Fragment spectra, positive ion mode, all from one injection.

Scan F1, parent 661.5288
# HIGH (>25%)
184.0739 [C5H15NO4P+] 661.5275 [C36H74N2O6P+ precursor]
# LOW (<5%)
124.9984 195.0361 405.2236 467.3761 489.3507 527.3841 601.3153 616.1795 643.5251 644.4576 644.5029 659.3573 659.4532
Best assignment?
Lipid: SM 31:1;O2 (C36H73N2O6P, [M+H]+). Only the total of carbons and double bonds is known. tR 4.7 min.

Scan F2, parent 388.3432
# HIGH (>25%)
129.0553 [C6H9O3+] 147.0657 [C6H11O4+] 195.0359 259.1908 [C14H27O4+ (C8H19N lost)] 371.3159 [C22H43O4+ (NH3 lost)]
# MID (5-25%)
71.0877 101.0616 111.0451 [C6H7O2+] 116.9684 241.1796 371.0544
# LOW (<5%)
55.0570 57.0741 83.0514 113.1320 114.9523 122.0660 134.9780 152.9890 194.0537 305.1753 335.3672 353.3434 370.1490 370.3472 371.2233
Identity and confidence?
Ion formula C22H46NO4+; adduct and structure open. Another ion of the same compound would help confirm this. tR 4.1 min.

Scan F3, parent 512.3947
# HIGH (>25%)
375.3262 [C25H43O2+ (C4H11NO4 lost)] 407.3545 [C26H47O3+ (C3H7NO3 lost)] 435.3484 [C27H47O4+ (C2H7NO2 lost)] 495.3694 [C29H51O6+ (NH3 lost)] 512.3982 [C29H54NO6+ precursor]
# MID (5-25%)
125.0600 [C7H9O2+] 141.0541 [C7H9O3+] 347.3275 357.3181 363.3336 371.3364 373.3457 [C26H45O+ (C3H9NO5 lost)] 379.3575 [C25H47O2+ (C4H7NO4 lost)] 381.3415 [C27H43N+•] 389.3404 [C26H45O2+ (C3H9NO4 lost)] 391.3204 [C25H43O3+ (C4H11NO3 lost)] 391.3582 [C26H47O2+ (C3H7NO4 lost)] 399.3260 [C27H43O2+ (C2H11NO4 lost)] 409.3495 417.3358 [C27H45O3+ (C2H9NO3 lost)] 419.3519 [C27H47O3+ (C2H7NO3 lost)] 421.3680 [C27H49O3+ (C2H5NO3 lost)] 431.3509 [C28H47O3+ (CH7NO3 lost)] 449.3660 [C28H49O4+ (CH5NO2 lost)] 453.3598 [C27H49O5+ (C2H5NO lost)] 471.3900
# LOW (<5%)
323.3399 452.3152
Identity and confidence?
C29H54NO6+; most likely C29H50O6 as [M+NH4]+. No structure assigned. tR 4.8 min.

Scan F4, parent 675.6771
# HIGH (>25%)
338.3424 [C22H44NO+]
# MID (5-25%)
303.3051 [C22H39+] 321.3159 [C22H41O+] 616.1771 675.6774 [C44H87N2O2+ precursor]
# LOW (<5%)
135.1166 149.1325 337.2773
Identity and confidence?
Ion formula C44H87N2O2+; adduct and structure open. tR 4.4 min.

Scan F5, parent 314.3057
# HIGH (>25%)
247.2409 [C18H31+ (CH9NO2 lost)] 265.2527 [C18H33O+ (CH7NO lost)] 297.2800 [C19H37O2+ (NH3 lost)] 314.3060 [C19H40NO2+ precursor]
# MID (5-25%)
55.0567 69.0729 83.0885 91.0561 92.0588 95.0859 [C7H11+] 121.1042 135.1164 [C10H15+ (C9H25NO2 lost)] 149.0235 149.1319 [C11H17+ (C8H23NO2 lost)] 150.0254 153.1282 [C10H17O+ (C9H23NO lost)] 163.1467 171.1122 206.0876 256.1647 279.1963 279.2287 297.2400
# LOW (<5%)
107.0864 [C8H11+] 167.1431 [C11H19O+ (C8H21NO lost)] 212.1348 212.9450 261.2224
What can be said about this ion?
Ion formula C19H40NO2+; adduct and structure open. tR 4.8 min.

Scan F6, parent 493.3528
# HIGH (>25%)
415.3224 [C27H43O3+ (C2H6O3 lost)] 493.3529 [C29H49O6+ precursor]
# MID (5-25%)
373.3113 [C25H41O2+ (C4H8O4 lost)] 387.3279 [C26H43O2+ (C3H6O4 lost)] 397.3103 [C27H41O2+ (C2H8O4 lost)] 475.3447 [C29H47O5+ (H2O lost)]
# LOW (<5%)
151.0390 [C8H7O3+] 153.0548 [C8H9O3+] 177.0906 [C11H13O2+] 207.1032 [C12H15O3+] 219.1017 [C13H15O3+] 275.1652 [C17H23O3+] 289.1830 317.2491 [C21H33O2+ (C8H16O4 lost)] 331.2277 [C21H31O3+ (C8H18O3 lost)] 345.2417 [C22H33O3+ (C7H16O3 lost)] 345.3171 [C24H41O+ (C5H8O5 lost)] 359.2583 [C23H35O3+ (C6H14O3 lost)] 359.3341 [C25H43O+ (C4H6O5 lost)] 367.2155 369.3165 [C26H41O+ (C3H8O5 lost)] 371.3306 [C26H43O+ (C3H6O5 lost)] 381.2290 [C21H33O6+ (C8H16 lost)] 389.3432 [C26H45O2+ (C3H4O4 lost)] 395.2457 [C22H35O6+ (C7H14 lost)] 409.2589 [C23H37O6+ (C6H12 lost)] 433.3325 [C27H45O4+ (C2H4O2 lost)] 437.2881 [C25H41O6+ (C4H8 lost)]
Which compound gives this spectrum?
Formula only (level 4): ion C29H49O6+; adduct uncertain. tR 4.1 min.

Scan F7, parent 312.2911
# HIGH (>25%)
118.0871 [C5H12NO2+ (C14H26 lost)] 263.2371 [C18H31O+ (CH7NO lost)] 295.2636 [C19H35O2+ (NH3 lost)] 312.2909 [C19H38NO2+ precursor]
# MID (5-25%)
69.0724 81.0725 83.0878 95.0870 [C7H11+] 133.1029 149.1332 [C11H17+ (C8H21NO2 lost)] 161.1327 [C12H17+ (C7H21NO2 lost)] 163.1489 [C12H19+ (C7H19NO2 lost)] 175.1482 245.2271 [C18H29+ (CH9NO2 lost)] 295.2254
# LOW (<5%)
55.0596 116.9677 119.0874 121.1021 [C9H13+ (C10H25NO2 lost)] 123.1186 135.1183 [C10H15+ (C9H23NO2 lost)] 139.1130 [C9H15O+ (C10H23NO lost)] 147.1177 [C11H15+ (C8H23NO2 lost)] 189.1649 193.1585 195.0377 199.1736 295.1858
What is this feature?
Ion formula C19H38NO2+; adduct and structure open. tR 4.0 min.

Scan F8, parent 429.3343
# HIGH (>25%)
429.3355 [C28H45O3+ precursor]
# MID (5-25%)
165.0911 [C10H13O2+] 167.0705 [C9H11O3+] 371.0556
# LOW (<5%)
59.0625 69.0721 137.0598 [C8H9O2+] 149.1339 [C11H17+] 151.0744 163.0370 179.0730 189.0923 [C12H13O2+] 191.1093 193.0858 [C11H13O3+] 195.0361 205.0844 205.1218 [C13H17O2+] 207.0994 217.1220 [C14H17O2+] 219.1019 [C13H15O3+] 221.1185 [C13H17O3+] 235.0661 291.1958 [C18H27O3+ (C10H18 lost)] 329.0118 347.2592 [C22H35O3+ (C6H10 lost)] 401.3382 411.3263 [C28H43O2+ (H2O lost)] 411.3658
Best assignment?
Ion formula C28H45O3+; adduct and structure open. tR 4.7 min.

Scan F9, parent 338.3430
# HIGH (>25%)
303.3051 [C22H39+ (H2O + NH3 lost)] 321.3160 [C22H41O+ (NH3 lost)] 338.3426 [C22H44NO+ precursor]
# MID (5-25%)
55.0583 57.0738 69.0730 71.0883 81.0722 83.0876 95.0871 97.1025 [C7H13+] 109.1025 [C8H13+] 111.1176 [C8H15+] 114.0922 [C6H12NO+] 121.1018 [C9H13+] 123.1172 [C9H15+] 125.0966 [C8H13O+] 128.1077 [C7H14NO+] 135.1171 [C10H15+] 139.1120 [C9H15O+ (C13H29N lost)] 142.1227 [C8H16NO+ (C14H28 lost)] 149.1327 [C11H17+ (C11H27NO lost)] 163.1483 [C12H19+ (C10H25NO lost)] 177.1637 [C13H21+ (C9H23NO lost)] 226.2169 [C14H28NO+ (C8H16 lost)] 240.2325 [C15H30NO+ (C7H14 lost)] 254.2480 [C16H32NO+ (C6H12 lost)] 268.2638 [C17H34NO+ (C5H10 lost)]
Annotation?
Ion formula C22H44NO+; adduct and structure open. tR 4.4 min.

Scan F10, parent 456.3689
# HIGH (>25%)
333.3167 [C23H41O+ (C3H9NO4 lost)] 351.3272 [C23H43O2+ (C3H7NO3 lost)] 439.3438 [C26H47O5+ (NH3 lost)] 456.3705 [C26H50NO5+ precursor]
# MID (5-25%)
127.0762 [C7H11O2+] 315.3060 [C23H39+ (C3H11NO5 lost)] 317.3211 [C23H41+ (C3H9NO5 lost)] 335.3322 [C23H43O+ (C3H7NO4 lost)] 361.3116 [C24H41O2+ (C2H9NO3 lost)] 379.3223 [C24H43O3+ (C2H7NO2 lost)] 395.3530 [C25H47O3+ (CH3NO2 lost)] 421.3328 [C26H45O4+ (H2O + NH3 lost)]
# LOW (<5%)
57.0731 69.0725 71.0877 83.0878 85.1029 97.1023 111.1176 123.1178 125.1332 135.1176 149.1328 163.1487 175.1488 189.1641 343.3014 377.3430 [C25H45O2+ (CH5NO3 lost)]
Annotation?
C26H50NO5+; most likely C26H46O5 as [M+NH4]+. No structure assigned. Likely class: Fatty Acyls. tR 3.9 min.
Ranked candidates for C26H46O5 [M+NH4]+: CCCCCCCCCCCCCCCCCC=C1CC(CO)(COC(C)=O)OC1=O 0.46; something else 0.54

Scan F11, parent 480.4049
# HIGH (>25%)
445.3675 [C29H49O3+ (H2O + NH3 lost)] 463.3760 [C29H51O4+ (NH3 lost)]
# MID (5-25%)
137.0598 [C8H9O2+] 385.3474 [C27H45O+ (C2H9NO3 lost)] 399.3652 [C28H47O+ (CH7NO3 lost)] 403.3572 [C27H47O2+ (C2H7NO2 lost)] 417.3723 [C28H49O2+ (CH5NO2 lost)] 427.3571 [C29H47O2+ (2 H2O + NH3 lost)] 480.4065 [C29H54NO4+ precursor]
# LOW (<5%)
125.0604 127.0377 167.0697 [C9H11O3+] 177.0925 189.1276 193.1228 207.1380 221.1520 235.1682 249.1848 263.2003 277.2170 291.2300 319.2623 319.3378 337.3463 409.3448 439.3360 439.3752
Which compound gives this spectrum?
Ion formula C29H54NO4+; adduct and structure open. tR 4.8 min.

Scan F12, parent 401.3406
# HIGH (>25%)
401.3433 [C27H45O2+ precursor]
# MID (5-25%)
59.0658 113.0606 [C6H9O2+] 149.1337 [C11H17+] 255.2104 [C19H27+ (C8H18O2 lost)] 289.0655 341.0928 383.3317 [C27H43O+ (H2O lost)]
# LOW (<5%)
69.0724 95.0853 [C7H11+] 107.0861 [C8H11+] 109.1032 119.0867 [C9H11+] 147.1219 161.0936 163.1469 165.0918 [C10H13O2+] 173.1278 175.0131 191.1456 205.1960 [C15H25+ (C12H20O2 lost)] 209.1593 241.1974 [C18H25+ (C9H20O2 lost)] 271.2100 315.2678 [C22H35O+ (C5H10O lost)] 327.2719 345.2892 365.3232 [C27H41+ (2 H2O lost)]
Which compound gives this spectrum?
Ion formula C27H45O2+; adduct and structure open. tR 4.1 min.
Ranked candidates for C27H44O2 [M+H]+: alfacalcidol, C=C1C(=CC=C2CCCC3(C)C2CCC3C(C)CCCC(C)C)CC(O)CC1O 0.30; cholesta-5,7-dien-3beta,25-diol, CC(CCCC(C)(C)O)C1CCC2C3=CC=C4CC(O)CCC4(C)C3CCC21C 0.10; 20S-hydroxycholecalciferol, C=C1CCC(O)CC1=CC=C1CCCC2(C)C1CCC2C(C)(O)CCCC(C)C 0.07; something else 0.53

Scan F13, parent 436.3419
# HIGH (>25%)
149.0238 [C8H5O3+] 391.2853 [C24H39O4+ (C2H7N lost)] 436.3424 [C26H46NO4+ precursor]
# MID (5-25%)
167.0341 [C8H7O4+] 261.1487 279.1591 [C16H23O4+ (C10H23N lost)]
# LOW (<5%)
57.0740 71.0883 113.1333 [C8H17+]
What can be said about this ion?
C26H46NO4+; most likely C26H42O4 as [M+NH4]+. No structure assigned. tR 4.0 min.

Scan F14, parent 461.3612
# HIGH (>25%)
401.3426 [C27H45O2+ (C2H4O2 lost)] 419.3526 [C27H47O3+ (C2H2O lost)] 461.3636 [C29H49O4+ precursor]
# MID (5-25%)
137.0610 [C8H9O2+] 153.0556 [C8H9O3+] 173.0947 183.0642 335.3318 [C23H43O+ (C6H6O3 lost)] 373.3088 [C25H41O2+ (C4H8O2 lost)] 443.3516 [C29H47O3+ (H2O lost)]
# LOW (<5%)
69.0742 97.1028 109.1045 111.1182 [C8H15+] 125.0610 [C7H9O2+] 127.0402 [C6H7O3+] 163.1494 167.0709 [C9H11O3+] 187.1125 195.0362 293.2118 [C18H29O3+ (C11H20O lost)] 363.2898 [C23H39O3+ (C6H10O lost)] 378.2281 383.3335 [C27H43O+ (C2H6O3 lost)] 397.3487 [C28H45O+ (CH2O2 + H2O lost)] 425.3397 [C29H45O2+ (2 H2O lost)] 426.3752 443.4027
Best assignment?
Ion formula C29H49O4+; adduct and structure open. tR 4.1 min.

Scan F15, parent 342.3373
# HIGH (>25%)
325.3098 [C21H41O2+ (NH3 lost)] 342.3392 [C21H44NO2+ precursor]
# MID (5-25%)
57.0729 71.0872 135.1168 [C10H15+] 139.1113 [C9H15O+] 149.1321 [C11H17+ (C10H27NO2 lost)] 163.1469 171.1386 [C10H19O2+ (C11H25N lost)] 177.1636 [C13H21+ (C8H23NO2 lost)] 185.1538 [C11H21O2+ (C10H23N lost)] 195.1748 199.1688 [C12H23O2+ (C9H21N lost)] 227.1998 [C14H27O2+ (C7H17N lost)] 241.2166 [C15H29O2+ (C6H15N lost)] 255.2310 [C16H31O2+ (C5H13N lost)] 269.2471 [C17H33O2+ (C4H11N lost)] 289.2888 [C21H37+ (2 H2O + NH3 lost)] 307.2998 [C21H39O+ (H2O + NH3 lost)]
# LOW (<5%)
85.1020 [C6H13+] 153.1269 [C10H17O+ (C11H27NO lost)] 157.1227 181.1570 191.1784 205.1941 209.1891 233.2251 325.1945
Best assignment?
Ion formula C21H44NO2+; adduct and structure open. tR 4.0 min.

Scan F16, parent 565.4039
# HIGH (>25%)
565.4058 [C40H53O2+ precursor]
# MID (5-25%)
133.1017 [C10H13+] 283.2066 [C20H27O+] 295.2065 [C21H27O+] 361.2530 [C26H33O+] 371.0555 427.3009 [C31H39O+ (C9H14O lost)] 485.3435 [C34H45O2+ (C6H8 lost)]
# LOW (<5%)
119.0868 [C9H11+] 137.0965 [C9H13O+] 145.1016 [C11H13+] 157.1016 [C12H13+] 171.1173 [C13H15+] 173.1327 [C13H17+] 195.0371 197.1327 [C15H17+] 199.1491 [C15H19+] 209.1319 [C16H17+] 211.1485 [C16H19+] 223.1494 [C17H19+] 257.1904 [C18H25O+] 289.1968 [C22H25+] 335.2377 [C24H31O+] 347.2394 [C25H31O+] 348.2446 [C25H32O+•] 349.2537 [C25H33O+] 419.2959 [C29H39O2+ (C11H14 lost)] 547.3960 [C40H51O+ (H2O lost)]
Annotation?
Ion formula C40H53O2+; adduct and structure open. tR 4.3 min.

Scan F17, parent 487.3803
# HIGH (>25%)
165.0907 [C10H13O2+] 203.1065 [C13H15O2+] 427.3568 [C29H47O2+ (C2H4O2 lost)] 445.3671 [C29H49O3+ (C2H2O lost)] 487.3801 [C31H51O4+ precursor]
# MID (5-25%)
59.0633 151.0751 [C9H11O2+] 175.0750 [C11H11O2+] 177.0906 [C11H13O2+] 189.0908 [C12H13O2+] 191.1063 [C12H15O2+] 205.1216 [C13H17O2+] 217.1214 [C14H17O2+] 231.1382 [C15H19O2+] 245.1531 [C16H21O2+]
# LOW (<5%)
69.0719 83.0868 135.0805 149.0958 163.0748 [C10H11O2+] 175.1111 188.0835 189.1263 219.1367 263.1275 399.3277 399.3651 409.3463 [C29H45O+ (C2H6O3 lost)]
Best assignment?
Ion formula C31H51O4+; adduct and structure open. tR 4.7 min.

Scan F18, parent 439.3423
# HIGH (>25%)
333.3162 [C23H41O+ (C3H6O4 lost)] 351.3257 [C23H43O2+ (C3H4O3 lost)] 439.3422 [C26H47O5+ precursor]
# MID (5-25%)
57.0733 69.0719 97.1028 127.0758 [C7H11O2+] 315.3047 [C23H39+ (C3H8O5 lost)] 317.3224 [C23H41+ (C3H6O5 lost)] 335.3320 [C23H43O+ (C3H4O4 lost)] 343.3012 [C24H39O+ (C2H8O4 lost)] 361.3108 [C24H41O2+ (C2H6O3 lost)] 377.3417 [C25H45O2+ (CH2O3 lost)] 379.3211 [C24H43O3+ (C2H4O2 lost)] 395.3531 [C25H47O3+ (CO2 lost)] 421.3324 [C26H45O4+ (H2O lost)]
# LOW (<5%)
71.0878 83.0877 95.0864 [C7H11+] 109.1024 [C8H13+] 111.1181 [C8H15+] 121.1016 [C9H13+] 123.1179 [C9H15+] 135.1178 [C10H15+] 149.1328 [C11H17+] 151.0753 [C9H11O2+] 163.1478 [C12H19+] 189.1635 [C14H21+]
What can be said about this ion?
Ion formula C26H47O5+; adduct and structure open. tR 3.9 min.

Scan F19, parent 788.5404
# HIGH (>25%)
788.5436 [C42H79NO10P+ precursor]
# MID (5-25%)
184.0736 448.9906 450.0056 603.5386 [C39H71O4+ (C3H8NO6P lost)]
# LOW (<5%)
59.0671 117.0965 449.9753 513.3449 576.9810 617.1978 647.4891 [C39H67O7+ (C3H12NO3P lost)] 770.5372 [C42H77NO9P+ (H2O lost)] 770.5685 772.5629
Annotation?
PS 36:2, C42H78NO10P, [M+H]+; phosphatidylserine by its class-specific fragments. tR 4.3 min.

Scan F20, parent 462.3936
# HIGH (>25%)
444.3856 [C29H50NO2+ (H2O lost)] 462.3963 [C29H52NO3+ precursor]
# MID (5-25%)
151.0756 [C9H11O2+] 165.0900 166.0859 [C9H12NO2+] 203.1076 [C13H15O2+] 427.3566 [C29H47O2+ (H2O + NH3 lost)]
# LOW (<5%)
83.0887 149.0969 163.0756 175.0759 177.0917 178.0865 [C10H12NO2+] 188.0839 189.0911 191.1071 205.1213 217.1211 231.1397 245.1519 403.3578 415.3648 417.3742 420.3615 433.3598 442.9897 444.3367 445.3701
Identity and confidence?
Ion formula probably C29H52NO3+. tR 4.0 min.

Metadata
Sample origin: Homo sapiens
Material: white subcutaneous adipose tissue
Method: QTOF positive mode
Data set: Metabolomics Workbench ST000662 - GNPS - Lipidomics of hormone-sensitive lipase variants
Keywords: Metabolomics Workbench, ST000662, MS analysis
Repository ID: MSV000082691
